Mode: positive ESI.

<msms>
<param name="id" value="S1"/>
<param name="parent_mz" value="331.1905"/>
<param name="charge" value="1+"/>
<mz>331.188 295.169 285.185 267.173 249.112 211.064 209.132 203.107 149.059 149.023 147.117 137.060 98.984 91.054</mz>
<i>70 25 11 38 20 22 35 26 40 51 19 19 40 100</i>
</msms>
Ion formula C20H27O4+; adduct and structure open. Estimated probability 0.98. Elutes at 545 s.
Peak formulas, by exact mass: 91.054 = C7H7+ | 137.060 = C8H9O2+ | 147.117 = C11H15+ | 149.023 = C8H5O3+ | 149.059 = C9H9O2+ | 203.107 = C13H15O2+ | 209.132 = C16H17+ | 249.112 = C14H17O4+ | 267.173 = C19H23O+ | 285.185 = C19H25O2+ | 295.169 = C20H23O2+ | 331.188 = C20H27O4+ precursor

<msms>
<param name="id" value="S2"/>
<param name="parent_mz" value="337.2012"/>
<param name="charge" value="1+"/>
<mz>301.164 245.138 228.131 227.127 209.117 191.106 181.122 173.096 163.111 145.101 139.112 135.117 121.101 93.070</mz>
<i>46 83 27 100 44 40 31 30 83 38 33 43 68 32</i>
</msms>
Tentative composition C19H29O5+. Estimated probability 0.84. Elutes at 546 s.
Peak formulas, by exact mass: 93.070 = C7H9+ | 121.101 = C9H13+ | 135.117 = C10H15+ | 139.112 = C9H15O+ | 145.101 = C11H13+ | 163.111 = C11H15O+ | 173.096 = C12H13O+ | 181.122 = C11H17O2+ | 191.106 = C12H15O2+ | 209.117 = C12H17O3+ | 227.127 = C12H19O4+ | 245.138 = C12H21O5+

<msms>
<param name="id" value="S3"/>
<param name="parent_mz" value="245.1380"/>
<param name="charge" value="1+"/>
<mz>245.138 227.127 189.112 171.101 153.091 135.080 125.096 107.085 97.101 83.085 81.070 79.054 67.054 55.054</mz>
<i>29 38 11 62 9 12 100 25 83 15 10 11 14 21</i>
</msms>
Ion formula C12H21O5+; adduct and structure open. Estimated probability 1.00. Elutes at 546 s.
Peak formulas, by exact mass: 55.054 = C4H7+ | 67.054 = C5H7+ | 79.054 = C6H7+ | 81.070 = C6H9+ | 83.085 = C6H11+ | 97.101 = C7H13+ | 107.085 = C8H11+ | 125.096 = C8H13O+ | 135.080 = C9H11O+ | 153.091 = C9H13O2+ | 171.101 = C9H15O3+ | 189.112 = C9H17O4+ | 227.127 = C12H19O4+ | 245.138 = C12H21O5+ precursor

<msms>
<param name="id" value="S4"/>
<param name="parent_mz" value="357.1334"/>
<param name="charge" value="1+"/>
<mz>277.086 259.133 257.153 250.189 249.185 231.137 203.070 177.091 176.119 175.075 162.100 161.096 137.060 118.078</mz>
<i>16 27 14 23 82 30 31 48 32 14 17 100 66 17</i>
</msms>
Ion formula C20H21O6+; adduct and structure open. Estimated probability 0.94. Elutes at 548 s.
Possible structures (probability): Pluviatilol, COc1cc(C2OCC3C(c4ccc5c(c4)OCO5)OCC23)ccc1O as [M+H]+, p=8% | 6-hydroxypinoresinol, COc1cc(C2OCC3C2COC3(O)c2ccc(O)c(OC)c2)ccc1O as [M+H-H2O]+, p=4% | Balanophonin, COc1cc(C2Oc3c(OC)cc(C=CC=O)cc3C2CO)ccc1O as [M+H]+, p=4% | none of these, p=84%
Peak formulas, by exact mass: 118.078 = C9H10+• | 137.060 = C8H9O2+ | 161.096 = C11H13O+ | 175.075 = C11H11O2+ | 176.119 = C12H16O+• | 177.091 = C11H13O2+ | 203.070 = C12H11O3+ | 257.153 = C17H21O2+ | 259.133 = C16H19O3+ | 277.086 = C18H13O3+

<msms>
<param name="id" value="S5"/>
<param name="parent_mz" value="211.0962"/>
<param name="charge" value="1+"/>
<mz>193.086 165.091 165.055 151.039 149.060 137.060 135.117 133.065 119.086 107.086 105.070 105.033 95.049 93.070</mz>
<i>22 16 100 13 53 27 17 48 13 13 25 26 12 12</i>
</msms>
Ion formula C11H15O4+; adduct and structure open. Estimated probability 1.00. Elutes at 550 s.
Peak formulas, by exact mass: 93.070 = C7H9+ | 95.049 = C6H7O+ | 105.033 = C7H5O+ | 105.070 = C8H9+ | 107.086 = C8H11+ | 119.086 = C9H11+ | 133.065 = C9H9O+ | 137.060 = C8H9O2+ | 149.060 = C9H9O2+ | 151.039 = C8H7O3+ | 165.055 = C9H9O3+ | 165.091 = C10H13O2+ | 193.086 = C11H13O3+

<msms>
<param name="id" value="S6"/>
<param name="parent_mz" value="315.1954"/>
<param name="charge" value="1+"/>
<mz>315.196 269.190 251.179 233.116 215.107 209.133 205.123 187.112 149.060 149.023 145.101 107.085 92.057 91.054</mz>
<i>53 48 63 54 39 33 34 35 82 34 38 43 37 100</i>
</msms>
Ion formula C20H27O3+; adduct and structure open. Estimated probability 0.99. Elutes at 550 s.
Peak formulas, by exact mass: 91.054 = C7H7+ | 107.085 = C8H11+ | 145.101 = C11H13+ | 149.023 = C8H5O3+ | 149.060 = C9H9O2+ | 187.112 = C13H15O+ | 205.123 = C13H17O2+ | 209.133 = C16H17+ | 215.107 = C14H15O2+ | 233.116 = C14H17O3+ | 251.179 = C19H23+ | 269.190 = C19H25O+ | 315.196 = C20H27O3+ precursor

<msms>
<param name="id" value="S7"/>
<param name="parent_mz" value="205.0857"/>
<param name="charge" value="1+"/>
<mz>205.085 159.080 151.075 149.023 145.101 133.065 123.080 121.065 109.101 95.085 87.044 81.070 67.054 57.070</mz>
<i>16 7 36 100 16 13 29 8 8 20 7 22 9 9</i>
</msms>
Ion formula C12H13O3+; adduct and structure open. Estimated probability 1.00. Elutes at 550 s.
Peak formulas, by exact mass: 57.070 = C4H9+ | 67.054 = C5H7+ | 81.070 = C6H9+ | 87.044 = C4H7O2+ | 121.065 = C8H9O+ | 123.080 = C8H11O+ | 133.065 = C9H9O+ | 149.023 = C8H5O3+ | 151.075 = C9H11O2+ | 159.080 = C11H11O+ | 205.085 = C12H13O3+ precursor

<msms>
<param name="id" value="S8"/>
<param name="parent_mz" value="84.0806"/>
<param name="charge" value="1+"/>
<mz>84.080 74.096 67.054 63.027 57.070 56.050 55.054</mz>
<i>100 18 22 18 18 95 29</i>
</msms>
Ion formula C5H10N+; adduct and structure open. Estimated probability 0.94. Elutes at 551 s.
Peak formulas, by exact mass: 55.054 = C4H7+ | 56.050 = C3H6N+ | 57.070 = C4H9+ | 67.054 = C5H7+ | 84.080 = C5H10N+ precursor

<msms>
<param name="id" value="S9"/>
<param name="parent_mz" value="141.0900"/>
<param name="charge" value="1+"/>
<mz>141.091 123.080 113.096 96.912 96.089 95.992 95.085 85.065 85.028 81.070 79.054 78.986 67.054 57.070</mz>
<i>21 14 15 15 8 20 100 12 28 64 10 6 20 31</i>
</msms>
Ion formula C8H13O2+; adduct and structure open. Estimated probability 1.00. Elutes at 553 s.
Possible structures for C8H14O3 [M+H-H2O]+ (probability): 4-keto-n-caprylic acid, CCCCC(=O)CCC(=O)O, p=32% | none of these, p=68%
Peak formulas, by exact mass: 57.070 = C4H9+ | 67.054 = C5H7+ | 79.054 = C6H7+ | 81.070 = C6H9+ | 85.028 = C4H5O2+ | 85.065 = C5H9O+ | 95.085 = C7H11+ | 113.096 = C7H13O+ | 123.080 = C8H11O+ | 141.091 = C8H13O2+ precursor

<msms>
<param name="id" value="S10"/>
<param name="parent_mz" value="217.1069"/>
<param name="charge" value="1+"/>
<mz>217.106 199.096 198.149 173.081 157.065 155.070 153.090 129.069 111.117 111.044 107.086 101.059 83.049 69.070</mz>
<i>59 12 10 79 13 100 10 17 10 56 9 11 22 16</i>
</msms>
Ion formula C10H17O5+; adduct and structure open. Estimated probability 0.93. Elutes at 554 s.
Peak formulas, by exact mass: 69.070 = C5H9+ | 83.049 = C5H7O+ | 101.059 = C5H9O2+ | 107.086 = C8H11+ | 111.044 = C6H7O2+ | 111.117 = C8H15+ | 153.090 = C9H13O2+ | 155.070 = C8H11O3+ | 173.081 = C8H13O4+ | 199.096 = C10H15O4+ | 217.106 = C10H17O5+ precursor

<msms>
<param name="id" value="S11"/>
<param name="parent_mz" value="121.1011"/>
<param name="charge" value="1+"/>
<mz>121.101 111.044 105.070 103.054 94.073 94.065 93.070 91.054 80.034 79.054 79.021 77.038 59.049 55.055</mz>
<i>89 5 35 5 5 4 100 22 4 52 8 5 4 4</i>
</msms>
Ion formula C9H13+; adduct and structure open. Estimated probability 1.00. Elutes at 555 s.
Peak formulas, by exact mass: 55.055 = C4H7+ | 77.038 = C6H5+ | 79.054 = C6H7+ | 91.054 = C7H7+ | 93.070 = C7H9+ | 105.070 = C8H9+ | 121.101 = C9H13+ precursor

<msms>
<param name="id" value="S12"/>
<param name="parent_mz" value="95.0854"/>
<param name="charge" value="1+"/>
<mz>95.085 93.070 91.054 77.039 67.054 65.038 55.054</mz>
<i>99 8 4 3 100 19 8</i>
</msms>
Ion formula C7H11+; adduct and structure open. Estimated probability 1.00. Elutes at 556 s.
Peak formulas, by exact mass: 55.054 = C4H7+ | 65.038 = C5H5+ | 67.054 = C5H7+ | 95.085 = C7H11+ precursor

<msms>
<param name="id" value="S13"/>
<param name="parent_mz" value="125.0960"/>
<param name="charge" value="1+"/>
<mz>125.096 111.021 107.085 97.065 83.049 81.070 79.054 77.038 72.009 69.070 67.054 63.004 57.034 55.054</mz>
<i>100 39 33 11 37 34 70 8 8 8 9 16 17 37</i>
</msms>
Ion formula C8H13O+; adduct and structure open. Estimated probability 1.00. Elutes at 556 s.
Peak formulas, by exact mass: 55.054 = C4H7+ | 57.034 = C3H5O+ | 67.054 = C5H7+ | 69.070 = C5H9+ | 77.038 = C6H5+ | 79.054 = C6H7+ | 81.070 = C6H9+ | 83.049 = C5H7O+ | 97.065 = C6H9O+ | 107.085 = C8H11+ | 125.096 = C8H13O+ precursor

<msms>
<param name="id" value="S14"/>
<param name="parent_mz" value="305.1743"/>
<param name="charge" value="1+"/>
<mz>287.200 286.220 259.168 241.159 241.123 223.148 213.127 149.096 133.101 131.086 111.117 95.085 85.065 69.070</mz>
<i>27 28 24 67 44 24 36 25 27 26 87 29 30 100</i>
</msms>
Ion formula C18H25O4+; adduct and structure open. Estimated probability 0.99. Elutes at 556 s.
Peak formulas, by exact mass: 69.070 = C5H9+ | 85.065 = C5H9O+ | 95.085 = C7H11+ | 111.117 = C8H15+ | 131.086 = C10H11+ | 133.101 = C10H13+ | 149.096 = C10H13O+ | 213.127 = C15H17O+ | 223.148 = C17H19+ | 241.123 = C16H17O2+ | 241.159 = C17H21O+ | 259.168 = C17H23O2+

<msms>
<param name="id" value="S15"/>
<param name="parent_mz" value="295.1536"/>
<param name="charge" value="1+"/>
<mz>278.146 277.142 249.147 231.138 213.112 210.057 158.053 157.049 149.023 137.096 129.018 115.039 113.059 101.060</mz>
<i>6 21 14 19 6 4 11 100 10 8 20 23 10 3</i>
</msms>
Ion C16H23O5+, likely [M+H]+ of C16H22O5; structure open. Estimated probability 0.80. Elutes at 557 s.
Peak formulas, by exact mass: 113.059 = C6H9O2+ | 115.039 = C5H7O3+ | 129.018 = C5H5O4+ | 137.096 = C9H13O+ | 149.023 = C8H5O3+ | 157.049 = C7H9O4+ | 213.112 = C11H17O4+ | 231.138 = C15H19O2+

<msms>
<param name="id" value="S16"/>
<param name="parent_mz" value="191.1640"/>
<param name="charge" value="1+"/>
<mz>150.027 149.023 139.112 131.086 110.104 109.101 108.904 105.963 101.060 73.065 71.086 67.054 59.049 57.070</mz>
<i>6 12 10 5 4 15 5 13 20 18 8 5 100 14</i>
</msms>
Ion C10H23O3+, likely [M+H]+ of C10H22O3; structure open. Class: Organooxygen compounds. Estimated probability 0.92. Elutes at 558 s.
Possible structures for C10H22O3 [M+H]+ (probability): 1-(1-butoxypropan-2-yloxy)propan-2-ol, CCCCOCC(C)OCC(C)O, p=17% | 3-(3-butoxypropoxy)propan-1-ol, CCCCOCCCOCCCO (in silico), p=3% | none of these, p=80%
Peak formulas, by exact mass: 57.070 = C4H9+ | 59.049 = C3H7O+ | 67.054 = C5H7+ | 71.086 = C5H11+ | 73.065 = C4H9O+ | 101.060 = C5H9O2+ | 109.101 = C8H13+ | 139.112 = C9H15O+

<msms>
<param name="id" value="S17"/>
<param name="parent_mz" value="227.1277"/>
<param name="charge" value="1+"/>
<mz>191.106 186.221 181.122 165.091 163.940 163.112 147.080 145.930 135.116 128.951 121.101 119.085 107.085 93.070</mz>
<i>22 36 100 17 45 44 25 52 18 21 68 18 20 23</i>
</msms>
Ion C12H19O4+, likely [M+H]+ of C12H18O4; structure open. Estimated probability 0.96. Elutes at 559 s.
Possible structures for C12H18O4 [M+H]+ (probability): 12-hydroxyjasmonic acid, O=C(O)CC1CCC(=O)C1CC=CCCO, p=6% | 3,7-dimethyldeca-2,7-dienedioic acid, CC(=CCC(=O)O)CCCC(C)=CC(=O)O, p=6% | 3,4-Methylenesebacic acid, C=C(CCCCCC(=O)O)C(=C)CC(=O)O, p=4% | none of these, p=84%
Peak formulas, by exact mass: 93.070 = C7H9+ | 107.085 = C8H11+ | 119.085 = C9H11+ | 121.101 = C9H13+ | 135.116 = C10H15+ | 147.080 = C10H11O+ | 163.112 = C11H15O+ | 165.091 = C10H13O2+ | 181.122 = C11H17O2+ | 191.106 = C12H15O2+

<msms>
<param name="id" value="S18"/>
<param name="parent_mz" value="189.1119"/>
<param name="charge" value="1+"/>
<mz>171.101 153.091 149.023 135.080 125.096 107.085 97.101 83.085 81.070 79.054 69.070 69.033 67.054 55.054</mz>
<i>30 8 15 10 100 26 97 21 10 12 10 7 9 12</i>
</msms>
Neutral formula C9H16O4 ([M+H]+); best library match Azelaic acid, SMILES C(CCCCCC(=O)O)CC(=O)O. Class: Lipids and lipid-like molecules > Fatty Acyls. Elutes at 559 s.
Peak formulas, by exact mass: 55.054 = C4H7+ | 67.054 = C5H7+ | 69.033 = C4H5O+ | 69.070 = C5H9+ | 79.054 = C6H7+ | 81.070 = C6H9+ | 83.085 = C6H11+ | 97.101 = C7H13+ | 107.085 = C8H11+ | 125.096 = C8H13O+ | 135.080 = C9H11O+ | 153.091 = C9H13O2+ | 171.101 = C9H15O3+

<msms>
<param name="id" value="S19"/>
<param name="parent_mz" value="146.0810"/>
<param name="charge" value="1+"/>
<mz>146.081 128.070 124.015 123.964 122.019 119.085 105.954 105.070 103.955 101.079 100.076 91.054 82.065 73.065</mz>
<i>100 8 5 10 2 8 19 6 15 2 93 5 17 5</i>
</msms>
Ion C6H12NO3+, likely [M+H]+ of C6H11NO3; structure open. Class: Carboxylic acids and derivatives. Estimated probability 0.97. Elutes at 560 s.
Possible structures for C6H11NO3 [M+H]+ (probability): CN1CC(O)CC1C(=O)O, p=5% | O=C(O)C1CCC(O)CN1, p=5% | O=C(O)C1CC(O)CCN1, p=3% | none of these, p=87%
Peak formulas, by exact mass: 73.065 = C4H9O+ | 82.065 = C5H8N+ | 100.076 = C5H10NO+ | 128.070 = C6H10NO2+ | 146.081 = C6H12NO3+ precursor

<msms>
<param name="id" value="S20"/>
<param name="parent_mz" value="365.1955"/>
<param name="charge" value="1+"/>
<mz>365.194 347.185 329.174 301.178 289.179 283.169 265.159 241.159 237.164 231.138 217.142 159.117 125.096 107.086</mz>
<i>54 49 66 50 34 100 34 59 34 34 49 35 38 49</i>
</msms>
Ion C20H29O6+, likely [M+H]+ of C20H28O6; structure open. Estimated probability 0.91. Elutes at 560 s.
Peak formulas, by exact mass: 107.086 = C8H11+ | 125.096 = C8H13O+ | 159.117 = C12H15+ | 217.142 = C11H21O4+ | 231.138 = C15H19O2+ | 237.164 = C18H21+ | 241.159 = C17H21O+ | 265.159 = C19H21O+ | 283.169 = C19H23O2+ | 289.179 = C18H25O3+ | 301.178 = C19H25O3+ | 329.174 = C20H25O4+ | 347.185 = C20H27O5+ | 365.194 = C20H29O6+ precursor

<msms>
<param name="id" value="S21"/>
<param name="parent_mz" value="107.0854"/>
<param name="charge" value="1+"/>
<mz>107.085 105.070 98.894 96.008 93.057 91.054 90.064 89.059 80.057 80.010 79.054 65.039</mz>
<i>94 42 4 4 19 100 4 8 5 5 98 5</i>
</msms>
Ion formula C8H11+; adduct and structure open. Estimated probability 1.00. Elutes at 560 s.
Possible structures for C8H12O [M+H-H2O]+ (probability): 2,5-dimethylcyclohexa-2,4-dien-1-ol, CC1=CC=C(C)C(O)C1, p=7% | 1,5-dimethylcyclohexa-2,4-dien-1-ol, CC1=CC=CC(C)(O)C1, p=6% | 1,4-dimethylcyclohexa-2,4-dien-1-ol, CC1=CCC(C)(O)C=C1, p=5% | none of these, p=82%
Peak formulas, by exact mass: 65.039 = C5H5+ | 79.054 = C6H7+ | 91.054 = C7H7+ | 107.085 = C8H11+ precursor

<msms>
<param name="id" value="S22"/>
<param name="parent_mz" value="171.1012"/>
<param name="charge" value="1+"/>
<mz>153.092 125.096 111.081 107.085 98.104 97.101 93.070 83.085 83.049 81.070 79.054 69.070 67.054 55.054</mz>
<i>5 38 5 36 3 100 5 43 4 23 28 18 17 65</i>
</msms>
Ion formula C9H15O3+; adduct and structure open. Class: Lactones. Estimated probability 1.00. Elutes at 561 s.
Peak formulas, by exact mass: 55.054 = C4H7+ | 67.054 = C5H7+ | 69.070 = C5H9+ | 79.054 = C6H7+ | 81.070 = C6H9+ | 83.049 = C5H7O+ | 83.085 = C6H11+ | 93.070 = C7H9+ | 97.101 = C7H13+ | 107.085 = C8H11+ | 111.081 = C7H11O+ | 125.096 = C8H13O+ | 153.092 = C9H13O2+

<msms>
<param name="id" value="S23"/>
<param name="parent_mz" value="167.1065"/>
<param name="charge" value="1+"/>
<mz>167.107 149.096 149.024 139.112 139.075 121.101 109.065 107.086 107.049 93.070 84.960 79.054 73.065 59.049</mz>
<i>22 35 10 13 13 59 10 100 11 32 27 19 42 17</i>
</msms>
Ion formula C10H15O2+; adduct and structure open. Estimated probability 1.00. Elutes at 561 s.
Peak formulas, by exact mass: 59.049 = C3H7O+ | 73.065 = C4H9O+ | 79.054 = C6H7+ | 93.070 = C7H9+ | 107.049 = C7H7O+ | 107.086 = C8H11+ | 109.065 = C7H9O+ | 121.101 = C9H13+ | 139.075 = C8H11O2+ | 139.112 = C9H15O+ | 149.096 = C10H13O+ | 167.107 = C10H15O2+ precursor

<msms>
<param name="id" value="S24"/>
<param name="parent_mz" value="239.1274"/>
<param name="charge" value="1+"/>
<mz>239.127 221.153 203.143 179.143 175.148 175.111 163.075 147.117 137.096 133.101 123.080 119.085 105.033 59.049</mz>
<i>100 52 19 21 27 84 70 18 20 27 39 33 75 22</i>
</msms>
Ion formula C13H19O4+; adduct and structure open. Estimated probability 0.97. Elutes at 561 s.
Peak formulas, by exact mass: 59.049 = C3H7O+ | 105.033 = C7H5O+ | 119.085 = C9H11+ | 123.080 = C8H11O+ | 133.101 = C10H13+ | 137.096 = C9H13O+ | 147.117 = C11H15+ | 163.075 = C10H11O2+ | 175.111 = C12H15O+ | 239.127 = C13H19O4+ precursor

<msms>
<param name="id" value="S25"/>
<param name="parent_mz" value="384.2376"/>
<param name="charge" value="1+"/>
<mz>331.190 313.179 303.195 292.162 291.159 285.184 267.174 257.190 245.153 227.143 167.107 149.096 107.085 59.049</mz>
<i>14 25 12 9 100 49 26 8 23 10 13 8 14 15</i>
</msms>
Ion C20H34NO6+, likely [M+NH4]+ of C20H30O6; structure open. Estimated probability 0.93. Elutes at 562 s.
Peak formulas, by exact mass: 59.049 = C3H7O+ | 107.085 = C8H11+ | 149.096 = C10H13O+ | 167.107 = C10H15O2+ | 257.190 = C18H25O+ | 267.174 = C19H23O+ | 285.184 = C19H25O2+ | 291.159 = C17H23O4+ | 303.195 = C19H27O3+ | 313.179 = C20H25O3+ | 331.190 = C20H27O4+

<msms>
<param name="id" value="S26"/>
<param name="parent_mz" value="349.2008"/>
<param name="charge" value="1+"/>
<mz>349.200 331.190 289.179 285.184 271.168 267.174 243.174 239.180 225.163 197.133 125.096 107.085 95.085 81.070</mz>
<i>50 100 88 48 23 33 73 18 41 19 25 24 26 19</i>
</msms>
Ion formula C20H29O5+; adduct and structure open. Estimated probability 1.00. Elutes at 563 s.
Peak formulas, by exact mass: 81.070 = C6H9+ | 95.085 = C7H11+ | 107.085 = C8H11+ | 125.096 = C8H13O+ | 197.133 = C15H17+ | 225.163 = C17H21+ | 243.174 = C17H23O+ | 267.174 = C19H23O+ | 271.168 = C18H23O2+ | 285.184 = C19H25O2+ | 289.179 = C18H25O3+ | 331.190 = C20H27O4+ | 349.200 = C20H29O5+ precursor

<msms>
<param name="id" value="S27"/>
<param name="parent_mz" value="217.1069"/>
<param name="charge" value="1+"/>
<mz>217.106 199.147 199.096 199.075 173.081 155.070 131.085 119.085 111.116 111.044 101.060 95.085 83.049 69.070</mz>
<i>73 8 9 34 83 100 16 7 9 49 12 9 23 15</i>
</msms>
Ion formula C10H17O5+; adduct and structure open. Estimated probability 0.99. Elutes at 565 s.
Peak formulas, by exact mass: 69.070 = C5H9+ | 83.049 = C5H7O+ | 95.085 = C7H11+ | 101.060 = C5H9O2+ | 111.044 = C6H7O2+ | 111.116 = C8H15+ | 119.085 = C9H11+ | 155.070 = C8H11O3+ | 173.081 = C8H13O4+ | 199.096 = C10H15O4+ | 217.106 = C10H17O5+ precursor

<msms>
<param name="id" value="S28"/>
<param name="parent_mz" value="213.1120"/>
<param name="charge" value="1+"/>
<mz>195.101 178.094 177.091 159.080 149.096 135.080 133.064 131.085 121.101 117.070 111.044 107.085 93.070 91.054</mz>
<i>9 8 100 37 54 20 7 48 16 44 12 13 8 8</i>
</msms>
Ion formula C11H17O4+; adduct and structure open. Estimated probability 1.00. Elutes at 565 s.
Peak formulas, by exact mass: 91.054 = C7H7+ | 93.070 = C7H9+ | 107.085 = C8H11+ | 111.044 = C6H7O2+ | 117.070 = C9H9+ | 121.101 = C9H13+ | 131.085 = C10H11+ | 133.064 = C9H9O+ | 135.080 = C9H11O+ | 149.096 = C10H13O+ | 159.080 = C11H11O+ | 177.091 = C11H13O2+ | 195.101 = C11H15O3+

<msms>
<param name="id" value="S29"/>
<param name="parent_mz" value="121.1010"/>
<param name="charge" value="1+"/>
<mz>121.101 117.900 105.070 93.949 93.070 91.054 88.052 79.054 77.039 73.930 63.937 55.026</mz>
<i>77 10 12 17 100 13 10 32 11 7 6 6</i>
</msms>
Ion formula C9H13+; adduct and structure open. Estimated probability 1.00. Elutes at 566 s.
Peak formulas, by exact mass: 77.039 = C6H5+ | 79.054 = C6H7+ | 91.054 = C7H7+ | 93.070 = C7H9+ | 105.070 = C8H9+ | 121.101 = C9H13+ precursor

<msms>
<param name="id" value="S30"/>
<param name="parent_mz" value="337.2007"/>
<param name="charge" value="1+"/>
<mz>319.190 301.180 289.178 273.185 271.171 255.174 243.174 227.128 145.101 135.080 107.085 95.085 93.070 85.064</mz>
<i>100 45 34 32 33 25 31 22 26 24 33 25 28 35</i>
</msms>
Ion C19H29O5+, likely [M+H]+ of C19H28O5; structure open. Estimated probability 0.84. Elutes at 567 s.
Peak formulas, by exact mass: 85.064 = C5H9O+ | 93.070 = C7H9+ | 95.085 = C7H11+ | 107.085 = C8H11+ | 135.080 = C9H11O+ | 145.101 = C11H13+ | 227.128 = C12H19O4+ | 243.174 = C17H23O+ | 255.174 = C18H23O+ | 273.185 = C18H25O2+ | 289.178 = C18H25O3+ | 301.180 = C19H25O3+ | 319.190 = C19H27O4+

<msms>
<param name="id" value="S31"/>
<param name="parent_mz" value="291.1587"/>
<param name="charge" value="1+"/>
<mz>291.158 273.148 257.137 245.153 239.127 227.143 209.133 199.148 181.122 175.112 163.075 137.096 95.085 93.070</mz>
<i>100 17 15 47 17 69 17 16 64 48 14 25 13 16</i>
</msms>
Ion formula C17H23O4+; adduct and structure open. Estimated probability 0.98. Elutes at 568 s.
Peak formulas, by exact mass: 93.070 = C7H9+ | 95.085 = C7H11+ | 137.096 = C9H13O+ | 163.075 = C10H11O2+ | 175.112 = C12H15O+ | 181.122 = C11H17O2+ | 199.148 = C15H19+ | 209.133 = C16H17+ | 227.143 = C16H19O+ | 239.127 = C13H19O4+ | 245.153 = C16H21O2+ | 273.148 = C17H21O3+ | 291.158 = C17H23O4+ precursor

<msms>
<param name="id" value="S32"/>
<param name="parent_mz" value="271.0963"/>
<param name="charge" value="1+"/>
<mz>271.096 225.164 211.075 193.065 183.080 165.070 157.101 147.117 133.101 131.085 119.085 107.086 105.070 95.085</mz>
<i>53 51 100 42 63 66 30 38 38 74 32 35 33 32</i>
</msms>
Ion formula C16H15O4+; adduct and structure open. Estimated probability 1.00. Elutes at 568 s.
Peak formulas, by exact mass: 105.070 = C8H9+ | 107.086 = C8H11+ | 119.085 = C9H11+ | 131.085 = C10H11+ | 157.101 = C12H13+ | 165.070 = C13H9+ | 183.080 = C13H11O+ | 193.065 = C14H9O+ | 211.075 = C14H11O2+ | 271.096 = C16H15O4+ precursor

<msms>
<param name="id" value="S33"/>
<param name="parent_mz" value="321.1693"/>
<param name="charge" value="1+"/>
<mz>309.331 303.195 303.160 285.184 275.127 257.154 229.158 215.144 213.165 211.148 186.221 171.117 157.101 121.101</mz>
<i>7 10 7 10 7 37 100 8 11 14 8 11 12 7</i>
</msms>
Ion C18H25O5+, likely [M+H]+ of C18H24O5; structure open. Estimated probability 0.92. Elutes at 569 s.
Peak formulas, by exact mass: 121.101 = C9H13+ | 157.101 = C12H13+ | 171.117 = C13H15+ | 211.148 = C16H19+ | 229.158 = C16H21O+ | 257.154 = C17H21O2+ | 275.127 = C16H19O4+

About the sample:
Listed for the study as a whole: Bacteria, Fungi
Instrument: Q Exactive Plus
Study design: Thirty wood species were naturally inoculated, wetted and held at high humidity to study how wood extractive chemistry relates to microbial growth. Wood shavings and surface swab extracts were profiled by reverse phase LC-MS/MS.
Method: reverse phase LC-MS/MS, Q Exactive Plus
Material: wood shavings extract
Extract: 50% methanol soak
Study: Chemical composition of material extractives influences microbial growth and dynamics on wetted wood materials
